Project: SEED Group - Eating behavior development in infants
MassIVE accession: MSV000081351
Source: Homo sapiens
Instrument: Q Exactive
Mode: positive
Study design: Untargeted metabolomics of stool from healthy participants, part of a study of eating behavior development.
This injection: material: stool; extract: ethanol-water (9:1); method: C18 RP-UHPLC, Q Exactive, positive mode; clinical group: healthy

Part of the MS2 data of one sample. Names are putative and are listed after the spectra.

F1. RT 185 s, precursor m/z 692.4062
69.034;11.71 [C4H5O+]
73.029;4.18 [C3H5O2+]
73.065;2.78
81.034;3.57
83.049;8.30 [C5H7O+]
87.044;37.77 [C4H7O2+]
89.060;100.00 [C4H9O2+]
95.049;3.99
99.044;27.39 [C5H7O2+]
107.070;2.95
111.044;13.44 [C6H7O2+]
113.060;2.92
125.060;6.01 [C7H9O2+]
129.055;4.01 [C6H9O3+]
131.070;6.41 [C6H11O3+]
133.086;58.40
137.059;3.51
155.070;15.83 [C8H11O3+]
173.080;4.54 [C8H13O4+]
177.112;11.37 [C8H17O4+]
239.149;2.96
243.122;3.01
287.149;2.95
447.346;5.17 [C28H47O4+]
F2. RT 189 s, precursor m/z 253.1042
56.965;3.43
57.070;1.39
60.081;1.75
67.055;1.51
72.081;1.51
81.070;3.04 [C6H9+]
83.011;2.06
84.960;2.26
85.028;6.92 [C4H5O2+]
87.044;1.73
89.060;2.13
93.070;5.31 [C7H9+]
111.080;11.69 [C7H11O+]
162.113;1.86
193.083;65.09 [C9H14NaO3+ loss of C2H4O2]
194.086;2.62
202.094;1.80
203.022;4.03
203.934;2.15
205.102;1.92
211.098;4.07
217.932;1.58
229.092;6.12
230.095;1.49
234.951;5.58
247.103;4.52
248.104;1.48
248.941;1.47
249.091;15.70
253.104;100.00 [precursor]
F3. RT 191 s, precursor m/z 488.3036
59.049;6.48 [C3H7O+]
67.054;2.15
73.029;12.29 [C3H5O2+]
73.065;2.61
81.070;2.11
87.044;70.17 [C4H7O2+]
89.060;100.00 [C4H9O2+]
95.049;2.29
99.044;2.42
103.039;7.21 [C4H7O3+]
103.075;2.40
107.070;2.10
113.059;2.24
131.070;13.07 [C6H11O3+]
133.086;49.93
134.089;2.05
175.096;8.61 [C8H15O4+]
177.112;11.62 [C8H17O4+]
368.887;2.69
428.851;16.14
429.853;2.74
447.345;7.55
488.306;6.66 [precursor]
F4. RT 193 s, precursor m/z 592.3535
73.029;100.00 [C3H5O2+]
73.065;2.27
87.044;7.27 [C4H7O2+]
89.060;66.99 [C4H9O2+]
117.054;3.23
131.070;2.40
133.086;40.67
177.112;9.78 [C8H17O4+]
205.107;6.63 [C9H17O5+]
F5. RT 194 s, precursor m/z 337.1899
89.060;1.57
91.054;0.93
93.070;3.72 [C7H9+]
97.076;18.24 [C5H9N2+]
103.054;1.03
121.065;43.26 [C8H9O+]
122.068;1.48
217.134;37.79 [C13H17N2O+]
218.136;2.11
337.191;100.00 [precursor]
F6. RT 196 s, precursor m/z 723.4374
73.065;2.84
87.044;23.90 [C4H7O2+]
89.060;100.00 [C4H9O2+]
99.044;2.18
103.039;4.15 [C4H7O3+]
107.070;2.57
131.070;4.98 [C6H11O3+]
133.086;52.25
175.096;2.62
177.112;10.10 [C8H17O4+]
447.348;5.62
F7. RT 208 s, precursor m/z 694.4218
87.044;100.00 [C4H7O2+]
89.060;28.86 [C4H9O2+]
131.070;4.65 [C6H11O3+]
133.086;15.54
177.112;3.47
219.123;2.37
F8. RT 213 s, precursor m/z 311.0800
68.050;1.98
92.049;22.19 [C6H6N+]
108.044;34.55 [C6H6NO+]
110.060;2.29 [C6H8NO+]
127.050;2.64 [C5H7N2O2+]
154.061;3.66 [C6H8N3O2+]
155.069;4.68
156.011;66.11 [C6H6NO2S+]
156.077;79.79 [C6H10N3O2+]
157.015;2.16
157.080;3.04
173.058;3.23
218.023;11.84 [C6H8N3O4S+ loss of C6H7N]
230.080;2.58
245.103;19.47 [C12H13N4O2+ loss of H2O2S]
311.080;100.00 [precursor]
F9. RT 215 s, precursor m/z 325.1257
59.050;1.18
67.055;1.34
69.070;1.29
79.054;1.43
81.070;8.85 [C6H9+]
87.044;5.01 [C4H7O2+]
89.060;4.84 [C4H9O2+]
93.070;1.49
95.085;4.40 [C7H11+]
98.976;1.36
101.059;1.20
107.086;1.39
115.075;1.18
121.064;1.40
123.080;27.66 [C8H11O+]
161.095;1.30
165.089;1.13
183.102;8.59 [C10H15O3+]
205.083;21.18 [C10H14NaO3+]
206.088;1.31
209.079;1.16
215.128;1.18
265.104;54.39 [C12H18NaO5+ loss of C2H4O2]
265.139;4.26
266.107;1.61
284.892;1.38
302.904;3.73
325.126;100.00 [precursor]
F10. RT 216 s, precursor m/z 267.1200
67.054;0.93
73.029;0.84
79.054;1.07
81.070;2.64 [C6H9+]
83.010;0.86
85.028;2.42 [C4H5O2+]
89.060;0.81
93.070;0.76
95.085;0.96
107.085;2.18 [C8H11+]
125.096;13.02 [C8H13O+]
126.099;0.82
143.107;0.89
185.117;2.28 [C10H17O3+ loss of C2H3NaO2]
207.099;37.67 [C10H16NaO3+ loss of C2H4O2]
208.103;2.16
244.935;1.36
267.120;100.00 [precursor]
F11. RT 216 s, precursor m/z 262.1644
59.050;4.19 [C3H7O+]
67.055;4.96 [C5H7+]
79.054;3.86
81.070;15.89 [C6H9+]
90.977;2.07
107.085;16.60 [C8H11+]
125.096;100.00 [C8H13O+]
126.099;3.88
143.107;4.43 [C8H15O2+]
185.117;32.23 [C10H17O3+ loss of C2H7NO2]
200.201;2.99
244.935;2.23
F12. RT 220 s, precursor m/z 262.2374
57.070;1.75
70.065;4.33 [C4H8N+]
71.086;1.75
88.076;12.42 [C4H10NO+]
102.091;8.18 [C5H12NO+]
200.201;54.49 [C12H26NO+ loss of C2H6O2]
201.204;2.65
244.227;3.77 [C14H30NO2+ loss of H2O]
262.237;100.00 [precursor]
F13. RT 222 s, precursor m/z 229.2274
57.070;11.08 [C4H9+]
69.070;2.80 [C5H9+]
86.096;100.00 [C5H12N+]
103.123;10.56 [C5H15N2+]
109.101;2.56 [C8H13+]
127.112;10.86 [C8H15O+]
212.201;34.64 [C13H26NO+ loss of NH3]
213.204;2.49
229.227;73.93 [precursor]
F14. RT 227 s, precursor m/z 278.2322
56.050;1.84 [C3H6N+]
57.070;1.53 [C4H9+]
58.066;4.47 [C3H8N+]
71.086;1.51 [C5H11+]
74.060;3.23 [C3H8NO+]
81.070;1.02
86.060;4.75 [C4H8NO+]
87.044;0.87
88.076;6.90 [C4H10NO+]
89.060;0.75
97.065;1.28
100.076;1.33
104.071;2.93 [C4H10NO2+]
118.086;0.81
124.087;0.89
132.102;1.94 [C6H14NO2+]
156.011;0.78
162.113;1.49 [C7H16NO3+]
166.107;4.28 [C6H16NO4+]
186.185;35.82 [C11H24NO+ loss of C3H8O3]
187.189;1.61
198.185;0.78
204.044;1.88
213.923;1.09
230.211;12.27 [C13H28NO2+ loss of CH4O2]
231.216;0.80
260.221;1.75 [C14H30NO3+ loss of H2O]
278.232;100.00 [precursor]
F15. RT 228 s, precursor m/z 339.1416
59.050;2.37
67.055;2.64
73.029;2.10
79.054;7.99 [C6H7+]
81.070;3.41
84.960;2.54
87.044;4.49 [C4H7O2+]
89.060;5.28 [C4H9O2+]
93.070;3.97
95.086;6.38 [C7H11+]
109.101;2.92
119.086;7.71 [C9H11+]
137.096;32.71 [C9H13O+]
138.100;2.46
197.117;9.95 [C11H17O3+]
219.099;24.95 [C11H16NaO3+]
279.056;6.13
279.120;100.00 [C13H20NaO5+ loss of C2H4O2]
279.154;7.39
280.122;6.50
339.142;97.90 [precursor]
F16. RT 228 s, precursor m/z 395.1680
57.034;14.15 [C3H5O+]
59.050;4.67 [C3H7O+]
67.054;7.51 [C5H7+]
71.049;9.38 [C4H7O+]
73.029;10.82 [C3H5O2+]
79.054;9.68 [C6H7+]
81.070;46.51 [C6H9+]
83.049;4.39 [C5H7O+]
84.081;3.18
87.044;13.77 [C4H7O2+]
89.060;16.98 [C4H9O2+]
91.054;34.67 [C7H7+]
93.070;8.35 [C7H9+]
95.086;8.43 [C7H11+]
99.044;2.91 [C5H7O2+]
105.070;3.45 [C8H9+]
107.086;3.71 [C8H11+]
117.054;17.11 [C5H9O3+]
119.086;41.33 [C9H11+]
120.089;4.39
121.064;7.38 [C8H9O+]
125.097;2.97 [C8H13O+]
133.086;10.60
133.101;8.75
137.096;12.32 [C9H13O+]
141.091;36.67 [C8H13O2+]
142.095;3.66
193.122;3.18 [C12H17O2+]
201.111;25.24 [C10H17O4+]
215.128;10.68 [C11H19O4+]
227.201;23.93 [C14H27O2+]
228.204;7.28
253.144;4.19 [C14H21O4+]
275.125;23.47 [C14H20NaO4+]
335.147;37.38 [C16H24NaO6+ loss of C2H4O2]
395.167;100.00 [precursor]
F17. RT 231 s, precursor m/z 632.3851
73.029;2.78
83.086;8.33 [C6H11+]
87.044;5.28 [C4H7O2+]
89.060;36.13 [C4H9O2+]
99.044;3.22
111.080;4.58 [C7H11O+]
133.086;19.85
157.086;2.32
175.096;2.30
177.112;4.68 [C8H17O4+]
183.102;6.17 [C10H15O3+]
199.133;4.86 [C11H19O3+]
201.112;100.00 [C10H17O4+]
202.115;4.98
227.128;2.22
245.138;28.22 [C12H21O5+]
271.154;2.44
289.164;12.93 [C14H25O6+]
333.190;4.65 [C16H29O7+]
F18. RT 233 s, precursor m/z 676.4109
73.029;2.91
83.086;9.08 [C6H11+]
87.044;6.37 [C4H7O2+]
89.060;38.53 [C4H9O2+]
95.085;2.37
99.044;3.16
111.080;4.38 [C7H11O+]
133.086;20.74
157.086;2.44
175.096;2.65
177.112;4.66 [C8H17O4+]
183.101;7.05 [C10H15O3+]
199.133;4.04 [C11H19O3+]
201.112;100.00 [C10H17O4+]
202.115;4.69
227.127;2.85
245.138;24.05 [C12H21O5+]
271.153;2.50
289.164;11.97 [C14H25O6+]
333.190;3.63

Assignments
F1 (692.4062): Ion C30H62NO16+, likely [M+NH4]+ of C30H58O16; structure open. (p = 0.97)
F2 (253.1042): Ion C11H18NaO5+, likely [M+Na]+ of C11H18O5; structure open.
F3 (488.3036): Ion C21H46NO11+, likely [M+NH4]+ of C21H42O11; structure open. (p = 0.94).
Ranked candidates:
OCCOCCOCCOCCOCCOCCOCCOCCOCCOCC1CO1 as [M+NH4]+ (11%)
COCCOCCOCCOCCOCCOCCOCCOCCOCCC(=O)OC as [M+NH4]+ (9%)
NCOCCOCCOCCOCCOCCOCCOCCOCCOCCOCCO as [M+H]+ (5%)
something else (75%)
F4 (592.3535): Ion C25H54NO14+, likely [M+NH4]+ of C25H50O14; structure open. Class: Carboxylic acids and derivatives. (p = 0.98).
Ranked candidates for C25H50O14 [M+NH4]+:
O=COCCOCCOCCOCCOCCOCCOCCOCCOCCOCCOCCOCCO (in silico) (19%)
COC(=O)COCCOCCOCCOCCOCCOCCOCCOCCOCCOCCOCCO (5%)
O=C(O)CCOCCOCCOCCOCCOCCOCCOCCOCCOCCOCCOCCO (4%)
something else (72%)
F5 (337.1899): The ion is C21H25N2O2+.
F6 (723.4374): HO-PEG16-OH, OCCOCCOCCOCCOCCOCCOCCOCCOCCOCCOCCOCCOCCOCCOCCOCCO; C32H66O17, [M+H]+. No standard was run. Class: Organooxygen compounds. (p = 0.95).
Ranked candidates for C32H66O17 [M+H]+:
HO-PEG16-OH, OCCOCCOCCOCCOCCOCCOCCOCCOCCOCCOCCOCCOCCOCCOCCOCCO (95%)
something else (5%)
F7 (694.4218): Ion C30H64NO16+, likely [M+NH4]+ of C30H60O16; structure open. Class: Organooxygen compounds.
Ranked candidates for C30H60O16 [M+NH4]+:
CC(=O)OCCOCCOCCOCCOCCOCCOCCOCCOCCOCCOCCOCCOCCOCCO (in silico) (18%)
something else (82%)
F8 (311.0800): Sulfadimethoxine, C12H14N4O4S, [M+H]+, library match (level 2). SMILES COc1cc(NS(=O)(=O)c2ccc(N)cc2)nc(OC)n1 Could also be Sulfadoxine (COc1ncnc(NS(=O)(=O)c2ccc(N)cc2)c1OC). (Benzene and substituted derivatives)
F9 (325.1257): Ion C14H22NaO7+, likely [M+Na]+ of C14H22O7; structure open. Class: Carboxylic acids and derivatives. (p = 0.97).
Ranked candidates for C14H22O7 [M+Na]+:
(5,6-diacetyloxy-3,4-dimethyloxan-2-yl)methyl acetate, CC(=O)OCC1OC(OC(C)=O)C(OC(C)=O)C(C)C1C (19%)
CC(=O)OCC(OC(C)=O)C1CCC(C(C)OC(C)=O)O1 (7%)
(3,6-diacetyloxy-4,5-dimethyloxan-2-yl)methyl acetate, CC(=O)OCC1OC(OC(C)=O)C(C)C(C)C1OC(C)=O (6%)
(3,4-diacetyloxy-5,6-dimethyloxan-2-yl)methyl acetate, CC(=O)OCC1OC(C)C(C)C(OC(C)=O)C1OC(C)=O (5%)
(3,5-diacetyloxy-4,6-dimethyloxan-2-yl)methyl acetate, CC(=O)OCC1OC(C)C(OC(C)=O)C(C)C1OC(C)=O (5%)
something else (58%)
F10 (267.1200): Ion C12H20NaO5+, likely [M+Na]+ of C12H20O5; structure open. (p = 0.97).
Ranked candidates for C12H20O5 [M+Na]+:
[(3R,5R,6S)-5-acetyloxy-2,4,6-trimethyloxan-3-yl] acetate, CC(=O)OC1C(C)OC(C)C(OC(C)=O)C1C (10%)
[(4S,5R)-2-acetyloxy-4,5,6-trimethyloxan-3-yl] acetate, CC(=O)OC1OC(C)C(C)C(C)C1OC(C)=O (8%)
CC(=O)OC1C(C)OC(C)C(C)C1OC(C)=O (6%)
(4-acetyloxy-3,6-dimethyloxan-2-yl)methyl acetate, CC(=O)OCC1OC(C)CC(OC(C)=O)C1C (5%)
CC(=O)OC1OC(C)C(OC(C)=O)C(C)C1C (5%)
something else (66%)
F11 (262.1644): The ion is C12H24NO5+. (p = 0.99)
F12 (262.2374): The ion is C14H32NO3+. Class: Organonitrogen compounds. (p = 1.00)
F13 (229.2274): [M+H]+ of C13H28N2O; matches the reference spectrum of CCCCCCCC(=O)NCCCCCN.
F14 (278.2322): The ion is C14H32NO4+. Class: Organonitrogen compounds. (p = 0.97)
F15 (339.1416): Ion C15H24NaO7+, likely [M+Na]+ of C15H24O7; structure open.
Ranked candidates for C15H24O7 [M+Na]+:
CC(=O)OCC(OC(C)=O)C1(C)CCC(C(C)OC(C)=O)O1 (9%)
CC(=O)OC(C)C1OC(OC(C)=O)C(OC(C)=O)C(C)C1C (8%)
CC(=O)OCC1CC(C)C(OC(C)=O)C(OC(C)=O)C(C)O1 (7%)
CCC1OC(COC(C)=O)C(OC(C)=O)C(C)C1OC(C)=O (4%)
something else (72%)
F16 (395.1680): Ion C18H28NaO8+, likely [M+Na]+ of C18H28O8; structure open. (p = 0.96)
F17 (632.3851): Ion C28H58NO14+, likely [M+NH4]+ of C28H54O14; structure open. (p = 0.99).
Ranked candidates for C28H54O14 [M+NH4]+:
O=C(CCCCCCC(=O)OCCOCCOCCOCCOCCO)OCCOCCOCCOCCOCCO (in silico) (13%)
O=C(O)CCCCCCC(=O)OCCOCCOCCOCCOCCOCCOCCOCCOCCOCCO (in silico) (6%)
something else (81%)
F18 (676.4109): Ion C30H62NO15+, likely [M+NH4]+ of C30H58O15; structure open.
Ranked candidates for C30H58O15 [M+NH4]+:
O=C(O)CCCCCCC(=O)OCCOCCOCCOCCOCCOCCOCCOCCOCCOCCOCCO (in silico) (7%)
O=C(CCCCCCC(=O)OCCOCCOCCOCCOCCOCCO)OCCOCCOCCOCCOCCO (in silico) (4%)
something else (89%)
